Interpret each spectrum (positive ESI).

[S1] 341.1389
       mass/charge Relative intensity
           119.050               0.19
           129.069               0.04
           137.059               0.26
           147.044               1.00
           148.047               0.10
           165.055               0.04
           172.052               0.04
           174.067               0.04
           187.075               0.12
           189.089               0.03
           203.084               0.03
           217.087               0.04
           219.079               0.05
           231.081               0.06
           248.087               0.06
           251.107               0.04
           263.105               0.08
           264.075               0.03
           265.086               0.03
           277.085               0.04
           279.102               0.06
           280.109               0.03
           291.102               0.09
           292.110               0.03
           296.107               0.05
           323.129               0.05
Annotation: Ion formula C20H21O5+; adduct and structure open. (p = 1.00). Retention 196 s.
Annotated peaks: m/z 119.050 C8H7O+; m/z 137.059 C8H9O2+; m/z 147.044 C9H7O2+; m/z 187.075 C12H11O2+; m/z 231.081 C17H11O+; m/z 251.107 C17H15O2+ loss of C3H6O3; m/z 279.102 C18H15O3+ loss of C2H6O2; m/z 291.102 C19H15O3+ loss of CH6O2; m/z 323.129 C20H19O4+ loss of H2O

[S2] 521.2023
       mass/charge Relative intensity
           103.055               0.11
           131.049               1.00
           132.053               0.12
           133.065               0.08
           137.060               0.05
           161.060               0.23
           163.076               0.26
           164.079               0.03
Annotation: Ion formula C26H33O11+; adduct and structure open. (p = 1.00). Retention 198 s.
Annotated peaks: m/z 103.055 C8H7+; m/z 131.049 C9H7O+; m/z 133.065 C9H9O+; m/z 137.060 C8H9O2+; m/z 161.060 C10H9O2+; m/z 163.076 C10H11O2+

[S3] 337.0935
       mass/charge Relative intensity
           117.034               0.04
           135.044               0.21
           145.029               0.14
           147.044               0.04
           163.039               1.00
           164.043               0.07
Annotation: C16H17O8+; most likely C16H16O8 as [M+H]+. No structure assigned. (p = 0.81). Retention 199 s.
Annotated peaks: m/z 117.034 C8H5O+; m/z 135.044 C8H7O2+; m/z 145.029 C9H5O2+; m/z 147.044 C9H7O2+; m/z 163.039 C9H7O3+
Ranked candidates for C16H16O8 [M+H]+: Dactylifric acid, O=C(C=Cc1ccc(O)c(O)c1)OC1C=C(C(=O)O)CC(O)C1O 0.14; 3-Caffeoylquinic acid lactone, O=C(C=Cc1ccc(O)c(O)c1)OC1CC2(O)CC(OC2=O)C1O 0.09; 4-o-caffeoylshikimic acid, O=C(C=Cc1ccc(O)c(O)c1)OC1C(O)C=C(C(=O)O)CC1O 0.07; O=C(C=Cc1ccc(O)c(O)c1)OC12CC(O)C(O)C(C1)OC2=O 0.05; none of these 0.65

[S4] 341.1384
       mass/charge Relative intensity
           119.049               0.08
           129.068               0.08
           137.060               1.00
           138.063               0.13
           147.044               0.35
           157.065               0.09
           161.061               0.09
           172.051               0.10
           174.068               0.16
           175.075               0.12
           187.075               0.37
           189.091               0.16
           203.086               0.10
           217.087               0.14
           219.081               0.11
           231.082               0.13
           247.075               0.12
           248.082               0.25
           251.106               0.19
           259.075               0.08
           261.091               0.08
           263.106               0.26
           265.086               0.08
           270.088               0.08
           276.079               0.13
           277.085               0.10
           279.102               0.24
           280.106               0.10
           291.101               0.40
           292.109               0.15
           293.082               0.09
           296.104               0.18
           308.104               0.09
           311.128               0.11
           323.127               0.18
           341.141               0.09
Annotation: Ion formula C20H21O5+; adduct and structure open. (p = 1.00). Retention 201 s.
Annotated peaks: m/z 119.049 C8H7O+; m/z 137.060 C8H9O2+; m/z 147.044 C9H7O2+; m/z 157.065 C11H9O+; m/z 174.068 C11H10O2+•; m/z 175.075 C11H11O2+; m/z 187.075 C12H11O2+; m/z 189.091 C12H13O2+; m/z 203.086 C16H11+; m/z 219.081 C16H11O+; m/z 247.075 C17H11O2+ loss of C3H10O3; m/z 248.082 C17H12O2+•; m/z 251.106 C17H15O2+ loss of C3H6O3; m/z 259.075 C18H11O2+ loss of C2H10O3; m/z 261.091 C18H13O2+ loss of C2H8O3; m/z 263.106 C18H15O2+ loss of C2H6O3; m/z 265.086 C17H13O3+ loss of C3H8O2; m/z 276.079 C18H12O3+•; m/z 277.085 C18H13O3+ loss of C2H8O2; m/z 279.102 C18H15O3+ loss of C2H6O2; m/z 291.101 C19H15O3+ loss of CH6O2; m/z 292.109 C19H16O3+•; m/z 293.082 C18H13O4+ loss of C2H8O; m/z 296.104 C18H16O4+•; m/z 311.128 C19H19O4+ loss of CH2O; m/z 323.127 C20H19O4+ loss of H2O; m/z 341.141 C20H21O5+ precursor

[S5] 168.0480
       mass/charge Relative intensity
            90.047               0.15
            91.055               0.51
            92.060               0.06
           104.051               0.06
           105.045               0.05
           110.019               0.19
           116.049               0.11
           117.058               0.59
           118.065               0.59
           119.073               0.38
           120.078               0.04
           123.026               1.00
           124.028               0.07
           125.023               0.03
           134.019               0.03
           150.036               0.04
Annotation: C8H10NOS+; most likely C8H9NOS as [M+H]+. No structure assigned. (p = 0.83). Retention 204 s.
Annotated peaks: m/z 90.047 C7H6+•; m/z 91.055 C7H7+ loss of CH3NOS; m/z 110.019 C6H6S+•; m/z 116.049 C8H6N+ loss of H4OS; m/z 117.058 C8H7N+•; m/z 118.065 C8H8N+ loss of H2OS; m/z 119.073 C8H9N+•; m/z 123.026 C7H7S+ loss of CH3NO

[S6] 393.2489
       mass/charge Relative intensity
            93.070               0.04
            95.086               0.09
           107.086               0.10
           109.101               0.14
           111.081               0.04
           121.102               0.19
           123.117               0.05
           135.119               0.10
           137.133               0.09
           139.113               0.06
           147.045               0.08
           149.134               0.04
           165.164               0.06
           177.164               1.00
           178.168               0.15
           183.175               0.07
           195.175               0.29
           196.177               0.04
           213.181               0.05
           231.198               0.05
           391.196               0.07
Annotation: C19H37O8+; most likely C19H36O8 as [M+H]+. No structure assigned. (p = 0.95). Retention 208 s.
Annotated peaks: m/z 95.086 C7H11+; m/z 107.086 C8H11+; m/z 109.101 C8H13+; m/z 121.102 C9H13+; m/z 123.117 C9H15+; m/z 137.133 C10H17+; m/z 147.045 C9H7O2+; m/z 165.164 C12H21+; m/z 177.164 C13H21+; m/z 183.175 C12H23O+; m/z 195.175 C13H23O+

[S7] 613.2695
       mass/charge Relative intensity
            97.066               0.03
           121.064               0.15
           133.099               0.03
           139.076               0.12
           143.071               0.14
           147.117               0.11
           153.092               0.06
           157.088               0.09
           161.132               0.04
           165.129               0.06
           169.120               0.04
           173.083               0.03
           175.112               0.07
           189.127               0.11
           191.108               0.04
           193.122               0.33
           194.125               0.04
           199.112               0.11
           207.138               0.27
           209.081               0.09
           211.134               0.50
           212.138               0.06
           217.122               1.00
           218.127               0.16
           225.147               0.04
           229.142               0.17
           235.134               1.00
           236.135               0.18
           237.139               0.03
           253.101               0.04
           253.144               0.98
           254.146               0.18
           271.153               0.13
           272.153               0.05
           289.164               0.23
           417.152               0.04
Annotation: C26H45O16+; most likely C26H44O16 as [M+H]+. No structure assigned. (p = 0.97). Retention 219 s.
Annotated peaks: m/z 121.064 C8H9O+; m/z 139.076 C8H11O2+; m/z 143.071 C7H11O3+; m/z 147.117 C11H15+; m/z 153.092 C9H13O2+; m/z 161.132 C12H17+; m/z 175.112 C12H15O+; m/z 189.127 C13H17O+; m/z 193.122 C12H17O2+; m/z 199.112 C14H15O+; m/z 207.138 C13H19O2+; m/z 209.081 C11H13O4+; m/z 211.134 C12H19O3+; m/z 217.122 C14H17O2+; m/z 235.134 C14H19O3+; m/z 253.144 C14H21O4+
Ranked candidates for C26H44O16 [M+H]+: CC(CC=CCC(C)C(CC(=O)O)OC1OC(CO)C(O)C(O)C1O)C(CC(=O)O)OC1OC(CO)C(O)C(O)C1O 0.18; none of these 0.82

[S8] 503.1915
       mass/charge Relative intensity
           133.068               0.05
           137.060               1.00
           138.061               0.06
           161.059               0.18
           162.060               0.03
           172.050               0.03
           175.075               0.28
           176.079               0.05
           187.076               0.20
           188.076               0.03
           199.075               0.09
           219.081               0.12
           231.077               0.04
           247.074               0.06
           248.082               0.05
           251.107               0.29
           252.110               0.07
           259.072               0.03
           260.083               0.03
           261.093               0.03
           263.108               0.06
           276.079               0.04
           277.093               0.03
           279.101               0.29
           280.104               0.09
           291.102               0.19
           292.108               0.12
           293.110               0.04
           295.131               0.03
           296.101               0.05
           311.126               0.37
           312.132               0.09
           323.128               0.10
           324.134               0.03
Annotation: Level 2: Dehydrodiconiferyl alcohol 4-O-beta-D-glucopyranoside | C26H32O11 | [M+H-H2O]+ | COc1cc(C2Oc3c(OC)cc(C=CCO)cc3C2CO)ccc1OC1OC(CO)C(O)C(O)C1O No standard was run, so an isomer is possible. Retention 229 s.
Annotated peaks: m/z 137.060 C8H9O2+; m/z 161.059 C10H9O2+; m/z 175.075 C11H11O2+; m/z 187.076 C12H11O2+; m/z 199.075 C13H11O2+; m/z 219.081 C16H11O+; m/z 251.107 C17H15O2+; m/z 263.108 C18H15O2+; m/z 279.101 C18H15O3+; m/z 291.102 C19H15O3+; m/z 323.128 C20H19O4+

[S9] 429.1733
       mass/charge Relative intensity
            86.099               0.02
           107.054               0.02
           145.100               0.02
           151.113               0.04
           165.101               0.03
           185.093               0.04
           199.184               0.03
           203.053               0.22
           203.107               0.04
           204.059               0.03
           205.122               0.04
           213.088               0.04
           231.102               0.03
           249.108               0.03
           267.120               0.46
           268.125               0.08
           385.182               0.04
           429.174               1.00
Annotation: C18H30NaO10+; most likely C18H30O10 as [M+Na]+. No structure assigned. (p = 0.95). Retention 232 s.
Annotated peaks: m/z 151.113 C10H15O+; m/z 203.053 C6H12NaO6+; m/z 203.107 C13H15O2+; m/z 205.122 C13H17O2+; m/z 231.102 C14H15O3+; m/z 267.120 C12H20NaO5+; m/z 429.174 C18H30NaO10+ precursor

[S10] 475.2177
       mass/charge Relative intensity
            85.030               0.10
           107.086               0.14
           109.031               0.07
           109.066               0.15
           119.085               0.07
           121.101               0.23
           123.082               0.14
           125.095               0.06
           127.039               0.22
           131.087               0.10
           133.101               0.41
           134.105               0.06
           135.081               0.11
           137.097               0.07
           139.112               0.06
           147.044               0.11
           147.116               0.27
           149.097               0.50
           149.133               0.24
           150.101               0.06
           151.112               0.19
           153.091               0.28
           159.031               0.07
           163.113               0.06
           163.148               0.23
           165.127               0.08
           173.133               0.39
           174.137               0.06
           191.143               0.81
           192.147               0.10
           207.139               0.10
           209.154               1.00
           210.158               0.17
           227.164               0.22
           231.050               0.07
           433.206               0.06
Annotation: C22H35O11+; most likely C22H34O11 as [M+H]+. No structure assigned. (p = 0.82). Retention 233 s.
Annotated peaks: m/z 107.086 C8H11+; m/z 109.066 C7H9O+; m/z 119.085 C9H11+; m/z 121.101 C9H13+; m/z 125.095 C8H13O+; m/z 127.039 C6H7O3+; m/z 133.101 C10H13+; m/z 135.081 C9H11O+; m/z 139.112 C9H15O+; m/z 147.044 C9H7O2+; m/z 147.116 C11H15+; m/z 149.097 C10H13O+; m/z 149.133 C11H17+; m/z 151.112 C10H15O+; m/z 153.091 C9H13O2+; m/z 163.113 C11H15O+; m/z 163.148 C12H19+; m/z 165.127 C11H17O+; m/z 173.133 C13H17+; m/z 191.143 C13H19O+; m/z 209.154 C13H21O2+; m/z 227.164 C13H23O3+; m/z 231.050 C9H11O7+; m/z 433.206 C20H33O10+ loss of C2H2O

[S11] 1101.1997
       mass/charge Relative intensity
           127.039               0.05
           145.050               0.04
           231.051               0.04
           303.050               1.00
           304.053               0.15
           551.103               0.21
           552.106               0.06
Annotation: Ion formula C48H45O30+; adduct and structure open. Likely class: Flavonoids. (p = 1.00). Retention 237 s.
Annotated peaks: m/z 127.039 C6H7O3+; m/z 303.050 C15H11O7+
Ranked candidates for C24H22O15 [2M+H]+: Quercetin 3-O-malonylglucoside, O=C(O)CC(=O)OCC1OC(Oc2c(-c3ccc(O)c(O)c3)oc3cc(O)cc(O)c3c2=O)C(O)C(O)C1O 0.30; none of these 0.70

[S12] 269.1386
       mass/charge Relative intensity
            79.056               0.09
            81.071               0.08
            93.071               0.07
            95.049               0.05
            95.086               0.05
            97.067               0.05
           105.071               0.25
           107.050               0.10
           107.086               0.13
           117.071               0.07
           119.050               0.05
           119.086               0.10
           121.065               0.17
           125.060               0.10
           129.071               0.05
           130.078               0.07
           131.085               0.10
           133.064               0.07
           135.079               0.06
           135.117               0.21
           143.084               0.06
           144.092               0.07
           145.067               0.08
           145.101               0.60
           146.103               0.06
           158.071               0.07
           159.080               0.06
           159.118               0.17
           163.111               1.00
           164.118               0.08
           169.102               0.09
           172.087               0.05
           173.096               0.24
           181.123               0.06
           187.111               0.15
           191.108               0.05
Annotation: C14H21O5+; most likely C14H20O5 as [M+H]+. No structure assigned. (p = 0.96). Retention 245 s.
Annotated peaks: m/z 81.071 C6H9+; m/z 93.071 C7H9+; m/z 95.049 C6H7O+; m/z 95.086 C7H11+; m/z 105.071 C8H9+; m/z 107.050 C7H7O+; m/z 107.086 C8H11+; m/z 119.050 C8H7O+; m/z 119.086 C9H11+; m/z 121.065 C8H9O+; m/z 125.060 C7H9O2+; m/z 131.085 C10H11+; m/z 135.117 C10H15+; m/z 145.101 C11H13+; m/z 159.080 C11H11O+; m/z 163.111 C11H15O+; m/z 169.102 C13H13+; m/z 173.096 C12H13O+ loss of C2H8O4; m/z 181.123 C11H17O2+ loss of C3H4O3

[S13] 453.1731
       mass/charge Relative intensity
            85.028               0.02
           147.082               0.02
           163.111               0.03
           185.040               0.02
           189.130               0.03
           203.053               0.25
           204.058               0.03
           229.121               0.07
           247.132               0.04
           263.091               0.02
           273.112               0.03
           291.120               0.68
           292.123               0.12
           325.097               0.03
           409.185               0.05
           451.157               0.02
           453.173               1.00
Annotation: C20H30NaO10+; most likely C20H30O10 as [M+Na]+. No structure assigned. (p = 0.97). Retention 246 s.
Annotated peaks: m/z 203.053 C6H12NaO6+; m/z 291.120 C14H20NaO5+; m/z 409.185 C19H30NaO8+ loss of CO2; m/z 453.173 C20H30NaO10+ precursor

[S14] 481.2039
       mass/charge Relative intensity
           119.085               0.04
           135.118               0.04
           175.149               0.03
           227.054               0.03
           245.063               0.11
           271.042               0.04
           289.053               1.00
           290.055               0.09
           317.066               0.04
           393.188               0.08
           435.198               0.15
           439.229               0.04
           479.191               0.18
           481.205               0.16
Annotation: C22H34NaO10+; most likely C22H34O10 as [M+Na]+. No structure assigned. (p = 0.96). Retention 254 s.
Annotated peaks: m/z 119.085 C9H11+; m/z 245.063 C8H14NaO7+; m/z 289.053 C9H14NaO9+; m/z 393.188 C19H30NaO7+ loss of C3H4O3; m/z 435.198 C21H32NaO8+ loss of CH2O2; m/z 481.205 C22H34NaO10+ precursor

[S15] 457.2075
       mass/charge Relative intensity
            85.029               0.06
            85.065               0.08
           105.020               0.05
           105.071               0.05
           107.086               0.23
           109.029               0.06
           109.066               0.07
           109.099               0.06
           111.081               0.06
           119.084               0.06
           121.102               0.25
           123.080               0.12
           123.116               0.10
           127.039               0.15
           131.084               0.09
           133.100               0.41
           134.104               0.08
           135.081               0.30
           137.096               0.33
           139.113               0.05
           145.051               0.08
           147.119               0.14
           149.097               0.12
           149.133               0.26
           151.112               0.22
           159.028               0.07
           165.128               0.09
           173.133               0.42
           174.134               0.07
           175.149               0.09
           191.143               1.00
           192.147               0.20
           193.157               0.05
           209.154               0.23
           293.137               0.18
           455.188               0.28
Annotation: C22H33O10+; most likely C22H32O10 as [M+H]+. No structure assigned. (p = 0.92). Retention 257 s.
Annotated peaks: m/z 85.029 C4H5O2+; m/z 85.065 C5H9O+; m/z 107.086 C8H11+; m/z 109.029 C6H5O2+; m/z 109.066 C7H9O+; m/z 111.081 C7H11O+; m/z 121.102 C9H13+; m/z 123.080 C8H11O+; m/z 123.116 C9H15+; m/z 127.039 C6H7O3+; m/z 135.081 C9H11O+; m/z 137.096 C9H13O+; m/z 149.097 C10H13O+; m/z 149.133 C11H17+; m/z 151.112 C10H15O+; m/z 159.028 C6H7O5+; m/z 165.128 C11H17O+; m/z 173.133 C13H17+; m/z 191.143 C13H19O+; m/z 209.154 C13H21O2+
Ranked candidates for C22H32O10 [M+H]+: CC1=CC(=O)CC(C)(C)C1C=CC(C)OC1OC(COC(=O)CC(=O)O)C(O)C(O)C1O (in silico) 0.19; none of these 0.81

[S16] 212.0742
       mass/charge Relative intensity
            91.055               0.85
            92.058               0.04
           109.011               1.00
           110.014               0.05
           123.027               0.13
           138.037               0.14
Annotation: Ion formula C10H14NO2S+; adduct and structure open. (p = 0.98). Retention 258 s.
Annotated peaks: m/z 91.055 C7H7+; m/z 109.011 C6H5S+; m/z 123.027 C7H7S+ loss of C3H7NO2; m/z 138.037 C7H8NS+ loss of C3H6O2

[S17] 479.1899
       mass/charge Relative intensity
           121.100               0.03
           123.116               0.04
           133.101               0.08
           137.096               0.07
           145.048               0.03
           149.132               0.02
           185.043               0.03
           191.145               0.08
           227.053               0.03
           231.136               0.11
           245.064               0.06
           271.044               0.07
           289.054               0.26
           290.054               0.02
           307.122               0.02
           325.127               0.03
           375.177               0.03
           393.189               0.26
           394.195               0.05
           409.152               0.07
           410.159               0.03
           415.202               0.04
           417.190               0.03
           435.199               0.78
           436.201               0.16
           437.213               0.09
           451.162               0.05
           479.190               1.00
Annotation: C22H32NaO10+; most likely C22H32O10 as [M+Na]+. No structure assigned. (p = 0.93). Retention 260 s.
Annotated peaks: m/z 123.116 C9H15+; m/z 133.101 C10H13+; m/z 137.096 C9H13O+; m/z 231.136 C13H20NaO2+; m/z 245.064 C8H14NaO7+; m/z 289.054 C9H14NaO9+; m/z 393.189 C19H30NaO7+ loss of C3H2O3; m/z 435.199 C21H32NaO8+ loss of CO2; m/z 479.190 C22H32NaO10+ precursor
Ranked candidates for C22H32O10 [M+Na]+: CC1=CC(=O)CC(C)(C)C1C=CC(C)OC1OC(COC(=O)CC(=O)O)C(O)C(O)C1O (in silico) 0.19; none of these 0.81

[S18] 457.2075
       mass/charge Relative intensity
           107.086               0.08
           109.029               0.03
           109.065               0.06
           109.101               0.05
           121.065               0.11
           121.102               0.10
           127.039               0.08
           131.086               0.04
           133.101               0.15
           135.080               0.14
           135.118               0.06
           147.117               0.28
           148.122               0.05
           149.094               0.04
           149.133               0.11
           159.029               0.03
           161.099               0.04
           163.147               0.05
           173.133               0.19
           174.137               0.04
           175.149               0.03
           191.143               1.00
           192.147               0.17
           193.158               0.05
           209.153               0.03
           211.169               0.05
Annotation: Ion formula C22H33O10+; adduct and structure open. (p = 0.94). Retention 267 s.
Annotated peaks: m/z 107.086 C8H11+; m/z 109.065 C7H9O+; m/z 109.101 C8H13+; m/z 121.065 C8H9O+; m/z 127.039 C6H7O3+; m/z 133.101 C10H13+; m/z 135.080 C9H11O+; m/z 135.118 C10H15+; m/z 147.117 C11H15+; m/z 149.133 C11H17+; m/z 163.147 C12H19+; m/z 173.133 C13H17+; m/z 191.143 C13H19O+; m/z 211.169 C13H23O2+

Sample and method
Source given for the study: food metagenome
Mass spectrometer: maXis
Study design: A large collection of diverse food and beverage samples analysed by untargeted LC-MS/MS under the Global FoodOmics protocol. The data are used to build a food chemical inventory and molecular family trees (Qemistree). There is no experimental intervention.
Material: Garden nasturtium leaf
Method: dilution 1x
Project: GFOP - subsets - Qemistree
Accession: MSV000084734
